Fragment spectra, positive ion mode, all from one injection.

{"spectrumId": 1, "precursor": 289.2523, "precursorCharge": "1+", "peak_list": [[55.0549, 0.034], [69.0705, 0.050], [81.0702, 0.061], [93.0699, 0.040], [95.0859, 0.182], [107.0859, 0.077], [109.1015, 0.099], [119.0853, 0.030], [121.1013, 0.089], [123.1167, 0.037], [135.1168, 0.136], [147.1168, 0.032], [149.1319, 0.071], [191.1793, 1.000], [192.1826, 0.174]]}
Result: The ion is C20H33O+. (p = 1.00). RT 0.1 min.

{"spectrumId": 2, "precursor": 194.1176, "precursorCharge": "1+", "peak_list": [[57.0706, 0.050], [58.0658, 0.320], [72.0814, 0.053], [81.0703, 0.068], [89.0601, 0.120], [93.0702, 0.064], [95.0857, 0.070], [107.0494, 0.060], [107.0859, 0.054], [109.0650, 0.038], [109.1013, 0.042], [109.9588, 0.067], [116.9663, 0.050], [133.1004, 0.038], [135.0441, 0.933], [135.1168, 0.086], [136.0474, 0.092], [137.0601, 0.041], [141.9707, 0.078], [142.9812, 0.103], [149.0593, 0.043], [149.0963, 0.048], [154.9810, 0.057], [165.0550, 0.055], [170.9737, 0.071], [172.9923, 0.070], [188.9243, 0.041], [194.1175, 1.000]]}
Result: The ion is C11H16NO2+. (p = 1.00). RT 1.1 min.

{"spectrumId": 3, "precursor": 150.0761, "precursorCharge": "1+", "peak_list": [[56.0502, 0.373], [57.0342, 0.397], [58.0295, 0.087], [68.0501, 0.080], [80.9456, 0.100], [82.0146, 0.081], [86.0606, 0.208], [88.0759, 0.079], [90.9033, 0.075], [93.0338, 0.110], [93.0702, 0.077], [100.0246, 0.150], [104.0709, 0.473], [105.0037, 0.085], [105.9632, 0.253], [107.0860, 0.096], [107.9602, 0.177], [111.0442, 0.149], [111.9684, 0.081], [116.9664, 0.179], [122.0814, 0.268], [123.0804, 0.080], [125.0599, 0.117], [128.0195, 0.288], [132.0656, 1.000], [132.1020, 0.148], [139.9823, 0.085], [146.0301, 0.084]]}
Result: Likely formula C5H11NO4 ([M+H]+, ion C5H12NO4+). (p = 0.94). RT 1.1 min.

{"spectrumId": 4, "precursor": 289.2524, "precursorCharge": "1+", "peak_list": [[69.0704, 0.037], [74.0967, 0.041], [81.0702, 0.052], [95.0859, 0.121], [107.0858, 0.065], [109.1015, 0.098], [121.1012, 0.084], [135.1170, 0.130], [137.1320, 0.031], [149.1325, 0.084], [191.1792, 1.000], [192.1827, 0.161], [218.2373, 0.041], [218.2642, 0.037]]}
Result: The ion is C20H33O+. (p = 1.00). RT 1.2 min.

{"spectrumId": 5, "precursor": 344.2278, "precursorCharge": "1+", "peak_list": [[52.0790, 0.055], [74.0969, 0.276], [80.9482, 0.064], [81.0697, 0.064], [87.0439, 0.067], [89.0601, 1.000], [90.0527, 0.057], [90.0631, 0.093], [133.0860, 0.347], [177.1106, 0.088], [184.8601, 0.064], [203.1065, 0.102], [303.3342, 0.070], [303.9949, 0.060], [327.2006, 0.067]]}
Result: The ion is C14H34NO8+. (p = 1.00). RT 1.6 min.

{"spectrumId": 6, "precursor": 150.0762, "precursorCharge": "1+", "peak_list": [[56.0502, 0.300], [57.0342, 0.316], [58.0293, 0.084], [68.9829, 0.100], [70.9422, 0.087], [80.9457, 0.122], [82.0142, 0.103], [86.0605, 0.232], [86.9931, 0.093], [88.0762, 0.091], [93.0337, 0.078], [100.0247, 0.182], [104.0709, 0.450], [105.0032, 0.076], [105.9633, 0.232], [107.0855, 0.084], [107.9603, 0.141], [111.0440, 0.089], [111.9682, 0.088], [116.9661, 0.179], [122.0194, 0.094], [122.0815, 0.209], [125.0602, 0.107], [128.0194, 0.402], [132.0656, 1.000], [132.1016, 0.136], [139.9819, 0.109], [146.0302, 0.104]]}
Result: Likely formula C5H11NO4 ([M+H]+, ion C5H12NO4+). (p = 0.94). RT 1.9 min.

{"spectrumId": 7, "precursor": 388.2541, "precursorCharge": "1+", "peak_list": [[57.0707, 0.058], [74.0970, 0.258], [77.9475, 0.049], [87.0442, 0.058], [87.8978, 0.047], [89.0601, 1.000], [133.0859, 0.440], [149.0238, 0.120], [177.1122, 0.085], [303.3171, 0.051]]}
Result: The ion is C16H38NO9+. Class: Organooxygen compounds. (p = 1.00). RT 1.9 min.

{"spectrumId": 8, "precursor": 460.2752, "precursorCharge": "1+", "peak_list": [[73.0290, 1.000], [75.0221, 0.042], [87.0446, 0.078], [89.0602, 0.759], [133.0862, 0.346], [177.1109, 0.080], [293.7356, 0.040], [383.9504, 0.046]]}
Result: Likely formula C19H38O11 ([M+NH4]+, ion C19H42NO11+). Class: Carboxylic acids and derivatives. (p = 0.96). RT 2.7 min.
Chance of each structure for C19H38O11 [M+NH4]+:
- O=COCCOCCOCCOCCOCCOCCOCCOCCOCCO (in silico) 21%
- none of these 79%

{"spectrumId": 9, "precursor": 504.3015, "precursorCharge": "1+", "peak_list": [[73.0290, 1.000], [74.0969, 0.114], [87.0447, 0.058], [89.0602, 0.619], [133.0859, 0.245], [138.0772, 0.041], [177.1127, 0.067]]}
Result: Likely formula C21H42O12 ([M+NH4]+, ion C21H46NO12+). (p = 0.93). RT 2.9 min.

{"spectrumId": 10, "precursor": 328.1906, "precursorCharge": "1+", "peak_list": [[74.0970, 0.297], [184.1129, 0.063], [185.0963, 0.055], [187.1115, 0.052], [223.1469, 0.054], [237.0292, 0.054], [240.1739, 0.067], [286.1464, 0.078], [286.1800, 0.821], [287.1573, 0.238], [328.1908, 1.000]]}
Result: The ion is C20H26NO3+. (p = 0.95). RT 3.0 min.

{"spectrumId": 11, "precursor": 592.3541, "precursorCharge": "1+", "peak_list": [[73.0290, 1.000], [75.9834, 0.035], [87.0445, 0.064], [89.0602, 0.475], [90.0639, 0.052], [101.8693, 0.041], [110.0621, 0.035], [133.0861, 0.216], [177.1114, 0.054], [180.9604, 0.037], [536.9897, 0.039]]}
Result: Likely formula C25H50O14 ([M+NH4]+, ion C25H54NO14+). Class: Carboxylic acids and derivatives. (p = 0.96). RT 3.2 min.
Chance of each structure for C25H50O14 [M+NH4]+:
- O=COCCOCCOCCOCCOCCOCCOCCOCCOCCOCCOCCOCCO (in silico) 19%
- COC(=O)COCCOCCOCCOCCOCCOCCOCCOCCOCCOCCOCCO 5%
- O=C(O)CCOCCOCCOCCOCCOCCOCCOCCOCCOCCOCCOCCO 4%
- none of these 72%

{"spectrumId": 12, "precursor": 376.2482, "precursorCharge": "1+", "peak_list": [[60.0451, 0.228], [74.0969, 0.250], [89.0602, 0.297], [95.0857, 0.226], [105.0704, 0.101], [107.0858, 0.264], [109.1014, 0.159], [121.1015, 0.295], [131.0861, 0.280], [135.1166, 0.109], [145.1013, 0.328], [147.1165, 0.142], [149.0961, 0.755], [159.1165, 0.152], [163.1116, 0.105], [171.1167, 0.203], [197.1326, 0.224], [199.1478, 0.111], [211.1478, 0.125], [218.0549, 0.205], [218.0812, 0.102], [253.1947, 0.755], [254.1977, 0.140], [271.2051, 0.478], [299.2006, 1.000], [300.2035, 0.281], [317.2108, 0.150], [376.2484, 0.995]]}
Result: The ion is C22H34NO4+. Class: Prenol lipids. (p = 1.00). RT 3.2 min.

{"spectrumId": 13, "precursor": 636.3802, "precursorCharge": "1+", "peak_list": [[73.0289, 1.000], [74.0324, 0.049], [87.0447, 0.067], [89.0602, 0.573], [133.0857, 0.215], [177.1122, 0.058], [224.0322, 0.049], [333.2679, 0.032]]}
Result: Likely formula C27H54O15 ([M+NH4]+, ion C27H58NO15+). Class: Carboxylic acids and derivatives. (p = 0.97). RT 3.4 min.
Chance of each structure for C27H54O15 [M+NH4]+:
- O=C(O)CCOCCOCCOCCOCCOCCOCCOCCOCCOCCOCCOCCOCCO 16%
- O=COCCOCCOCCOCCOCCOCCOCCOCCOCCOCCOCCOCCOCCO (in silico) 11%
- COC(=O)COCCOCCOCCOCCOCCOCCOCCOCCOCCOCCOCCOCCO 7%
- none of these 66%

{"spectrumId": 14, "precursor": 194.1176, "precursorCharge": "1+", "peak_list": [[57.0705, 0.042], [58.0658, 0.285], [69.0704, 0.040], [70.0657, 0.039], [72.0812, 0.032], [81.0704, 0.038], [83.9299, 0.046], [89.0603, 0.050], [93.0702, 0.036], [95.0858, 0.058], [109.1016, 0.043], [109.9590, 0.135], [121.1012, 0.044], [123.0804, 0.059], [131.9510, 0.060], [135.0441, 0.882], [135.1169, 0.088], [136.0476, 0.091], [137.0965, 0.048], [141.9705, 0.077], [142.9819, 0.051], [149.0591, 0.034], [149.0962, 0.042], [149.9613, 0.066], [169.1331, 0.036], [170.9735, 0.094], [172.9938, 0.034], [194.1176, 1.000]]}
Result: The ion is C11H16NO2+. (p = 0.96). RT 4.5 min.

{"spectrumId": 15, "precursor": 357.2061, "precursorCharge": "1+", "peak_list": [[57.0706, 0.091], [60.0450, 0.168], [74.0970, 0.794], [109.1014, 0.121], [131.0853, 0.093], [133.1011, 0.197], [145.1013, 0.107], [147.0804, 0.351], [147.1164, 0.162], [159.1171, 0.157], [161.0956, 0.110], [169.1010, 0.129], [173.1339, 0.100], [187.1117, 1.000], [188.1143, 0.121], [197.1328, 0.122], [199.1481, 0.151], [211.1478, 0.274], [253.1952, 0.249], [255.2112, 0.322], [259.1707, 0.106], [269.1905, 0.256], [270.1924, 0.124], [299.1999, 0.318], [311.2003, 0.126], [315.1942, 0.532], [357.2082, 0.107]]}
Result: The ion is C22H29O4+. Class: Prenol lipids. (p = 0.96). RT 4.8 min.

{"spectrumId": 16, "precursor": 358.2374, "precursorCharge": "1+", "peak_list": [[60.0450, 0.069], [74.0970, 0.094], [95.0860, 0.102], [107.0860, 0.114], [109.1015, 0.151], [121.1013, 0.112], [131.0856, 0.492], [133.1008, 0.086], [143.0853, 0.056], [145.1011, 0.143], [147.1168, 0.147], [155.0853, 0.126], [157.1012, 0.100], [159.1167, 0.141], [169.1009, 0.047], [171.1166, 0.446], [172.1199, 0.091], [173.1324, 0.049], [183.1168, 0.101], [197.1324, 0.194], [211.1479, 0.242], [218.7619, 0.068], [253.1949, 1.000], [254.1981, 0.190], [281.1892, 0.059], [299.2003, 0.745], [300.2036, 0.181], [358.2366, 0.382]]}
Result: The ion is C22H32NO3+. Class: Prenol lipids. (p = 0.99). RT 5.1 min.

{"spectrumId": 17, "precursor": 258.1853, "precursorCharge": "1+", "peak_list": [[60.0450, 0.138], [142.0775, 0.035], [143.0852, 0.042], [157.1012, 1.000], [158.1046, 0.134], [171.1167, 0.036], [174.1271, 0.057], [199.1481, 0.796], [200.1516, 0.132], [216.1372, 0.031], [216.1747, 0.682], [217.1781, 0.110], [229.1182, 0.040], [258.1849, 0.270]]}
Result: The ion is C17H24NO+. (p = 0.93). RT 5.1 min.

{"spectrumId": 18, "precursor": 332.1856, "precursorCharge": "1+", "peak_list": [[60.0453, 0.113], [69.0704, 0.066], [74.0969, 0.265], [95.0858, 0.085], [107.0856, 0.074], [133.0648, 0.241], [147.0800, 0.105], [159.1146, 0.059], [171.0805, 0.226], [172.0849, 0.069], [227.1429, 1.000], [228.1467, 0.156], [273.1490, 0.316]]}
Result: The ion is C19H26NO4+. (p = 0.99). RT 5.1 min.

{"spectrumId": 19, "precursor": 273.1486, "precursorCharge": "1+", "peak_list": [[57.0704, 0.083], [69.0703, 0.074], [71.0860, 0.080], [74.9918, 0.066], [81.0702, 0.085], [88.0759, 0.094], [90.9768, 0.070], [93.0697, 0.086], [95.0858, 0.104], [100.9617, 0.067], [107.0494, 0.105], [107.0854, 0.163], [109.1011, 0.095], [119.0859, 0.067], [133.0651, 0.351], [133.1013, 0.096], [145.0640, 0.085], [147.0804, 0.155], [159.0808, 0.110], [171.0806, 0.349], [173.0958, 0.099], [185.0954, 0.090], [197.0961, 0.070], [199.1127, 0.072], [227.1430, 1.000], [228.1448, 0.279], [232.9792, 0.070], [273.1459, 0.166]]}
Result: The ion is C17H21O3+. (p = 1.00). RT 5.2 min.

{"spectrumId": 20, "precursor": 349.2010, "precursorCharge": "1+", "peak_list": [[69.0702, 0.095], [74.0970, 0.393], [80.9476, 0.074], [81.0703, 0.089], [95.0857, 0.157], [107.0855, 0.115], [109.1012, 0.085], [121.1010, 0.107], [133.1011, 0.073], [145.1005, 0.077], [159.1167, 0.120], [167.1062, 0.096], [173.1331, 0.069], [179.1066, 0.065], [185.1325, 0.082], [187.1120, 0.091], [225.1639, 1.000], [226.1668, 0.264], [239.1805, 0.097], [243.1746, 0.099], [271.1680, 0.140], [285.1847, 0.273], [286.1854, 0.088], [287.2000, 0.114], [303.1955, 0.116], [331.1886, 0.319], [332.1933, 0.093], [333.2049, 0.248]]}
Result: Likely formula C20H28O5 ([M+H]+, ion C20H29O5+). (p = 0.92). RT 5.3 min.
Chance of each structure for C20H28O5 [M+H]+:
- Gibberellin A53, C=C1CC23CC1(O)CCC2C1(C)CCCC(C)(C(=O)O)C1C3C(=O)O 21%
- Xylarenolide, CC1(CC(=O)O)CCC2(O)C(=CC3OC(=O)C4(C)CCCC2(C)C34)C1 17%
- none of these 62%

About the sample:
Source given for the study: environmental samples
MS platform: Q Exactive HF
Preparation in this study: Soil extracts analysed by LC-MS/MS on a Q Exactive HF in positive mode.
Sample metadata: method: positive mode LC-MS/MS, Q Exactive HF; setting: forest; material: forest soil
Dataset: Tuebingen Forest Soil Meta-Metabolome
